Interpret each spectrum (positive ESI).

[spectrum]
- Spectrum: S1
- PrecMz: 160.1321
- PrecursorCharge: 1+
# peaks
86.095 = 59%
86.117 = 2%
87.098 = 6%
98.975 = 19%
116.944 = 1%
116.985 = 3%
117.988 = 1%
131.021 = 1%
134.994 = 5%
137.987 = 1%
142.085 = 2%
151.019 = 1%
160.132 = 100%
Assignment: The ion is C8H18NO2+. It comes off at 224 s.
Peak assignments: m/z 160.132 C8H18NO2+ (precursor); m/z 86.095 C5H12N+ (C3H6O2 lost)

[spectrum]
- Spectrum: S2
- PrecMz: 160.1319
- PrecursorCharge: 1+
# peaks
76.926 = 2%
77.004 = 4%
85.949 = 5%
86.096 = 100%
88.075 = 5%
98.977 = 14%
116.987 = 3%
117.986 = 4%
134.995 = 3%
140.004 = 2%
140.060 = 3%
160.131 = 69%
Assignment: The ion is C8H18NO2+. It comes off at 226 s.
Peak assignments: m/z 160.131 C8H18NO2+ (precursor); m/z 88.075 C4H10NO+ (C4H8O lost); m/z 86.096 C5H12N+ (C3H6O2 lost)

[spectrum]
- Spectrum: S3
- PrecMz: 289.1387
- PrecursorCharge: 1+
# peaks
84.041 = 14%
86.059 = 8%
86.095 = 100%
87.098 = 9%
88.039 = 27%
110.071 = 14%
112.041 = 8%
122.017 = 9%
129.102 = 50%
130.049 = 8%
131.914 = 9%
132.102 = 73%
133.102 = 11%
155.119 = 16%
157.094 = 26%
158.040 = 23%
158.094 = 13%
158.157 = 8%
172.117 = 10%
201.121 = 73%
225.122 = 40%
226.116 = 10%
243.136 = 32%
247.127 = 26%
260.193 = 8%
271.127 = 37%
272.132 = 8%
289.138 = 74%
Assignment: C12H21N2O6+; most likely C12H20N2O6 as [M+H]+. No structure assigned. It comes off at 227 s.
Possible structures for C12H20N2O6 [M+H]+ (probability): 0.10 2-[[(2S)-2-acetamido-3-carboxypropanoyl]amino]hexanoic acid, CCCCC(NC(=O)C(CC(=O)O)NC(C)=O)C(=O)O; 0.90 something else
Peak assignments: m/z 289.138 C12H21N2O6+ (precursor); m/z 271.127 C12H19N2O5+ (H2O lost); m/z 247.127 C10H19N2O5+ (C2H2O lost); m/z 225.122 C11H17N2O3+ (CH2O2 + H2O lost); m/z 201.121 C9H17N2O3+ (C3H4O3 lost); m/z 158.094 C11H12N+; m/z 132.102 C6H14NO2+; m/z 130.049 C5H8NO3+; m/z 129.102 C6H13N2O+; m/z 88.039 C3H6NO2+; m/z 86.095 C5H12N+; m/z 86.059 C4H8NO+

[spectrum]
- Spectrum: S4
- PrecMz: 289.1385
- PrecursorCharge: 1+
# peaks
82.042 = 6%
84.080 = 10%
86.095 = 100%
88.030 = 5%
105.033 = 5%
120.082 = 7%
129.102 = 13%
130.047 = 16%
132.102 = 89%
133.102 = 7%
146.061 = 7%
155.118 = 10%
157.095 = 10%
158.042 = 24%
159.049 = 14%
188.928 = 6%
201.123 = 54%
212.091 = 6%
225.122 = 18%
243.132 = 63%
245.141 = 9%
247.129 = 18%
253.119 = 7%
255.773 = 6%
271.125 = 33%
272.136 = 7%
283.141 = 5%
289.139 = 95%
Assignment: C12H21N2O6+; most likely C12H20N2O6 as [M+H]+. No structure assigned. Class: Carboxylic acids and derivatives. It comes off at 228 s.
Peak assignments: m/z 289.139 C12H21N2O6+ (precursor); m/z 247.129 C10H19N2O5+ (C2H2O lost); m/z 243.132 C11H19N2O4+ (CH2O2 lost); m/z 225.122 C11H17N2O3+ (CH2O2 + H2O lost); m/z 212.091 C10H14NO4+ (C2H7NO2 lost); m/z 201.123 C9H17N2O3+ (C3H4O3 lost); m/z 157.095 C7H13N2O2+; m/z 132.102 C6H14NO2+; m/z 129.102 C6H13N2O+; m/z 105.033 C7H5O+; m/z 86.095 C5H12N+; m/z 84.080 C5H10N+

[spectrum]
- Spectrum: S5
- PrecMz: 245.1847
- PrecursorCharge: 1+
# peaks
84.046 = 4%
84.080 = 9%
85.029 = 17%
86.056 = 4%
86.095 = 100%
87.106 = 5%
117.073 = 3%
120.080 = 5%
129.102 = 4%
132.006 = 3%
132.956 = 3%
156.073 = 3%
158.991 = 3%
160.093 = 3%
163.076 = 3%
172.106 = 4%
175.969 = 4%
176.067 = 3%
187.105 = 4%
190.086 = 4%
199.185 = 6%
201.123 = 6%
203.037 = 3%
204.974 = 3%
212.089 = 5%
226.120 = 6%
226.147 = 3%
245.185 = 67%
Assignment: C12H25N2O3+; most likely C12H24N2O3 as [M+H]+. No structure assigned. It comes off at 228 s.
Possible structures for C12H24N2O3 [M+H]+ (probability): 0.10 Leucylleucine, CC(C)CC(N)C(=O)NC(CC(C)C)C(=O)O; 0.07 H-Leu-Ile-OH, CCC(C)C(NC(=O)C(N)CC(C)C)C(=O)O; 0.03 H-Ile-Leu-OH, CCC(C)C(N)C(=O)NC(CC(C)C)C(=O)O; 0.80 something else
Peak assignments: m/z 245.185 C12H25N2O3+ (precursor); m/z 201.123 C9H17N2O3+ (C3H8 lost); m/z 129.102 C6H13N2O+; m/z 120.080 C8H10N+; m/z 86.095 C5H12N+; m/z 84.080 C5H10N+

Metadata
Organism: Mus musculus
MS platform: maXis
Preparation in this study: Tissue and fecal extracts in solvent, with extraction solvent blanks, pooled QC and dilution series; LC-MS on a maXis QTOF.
Title: CalTech murine model autism study
Tags: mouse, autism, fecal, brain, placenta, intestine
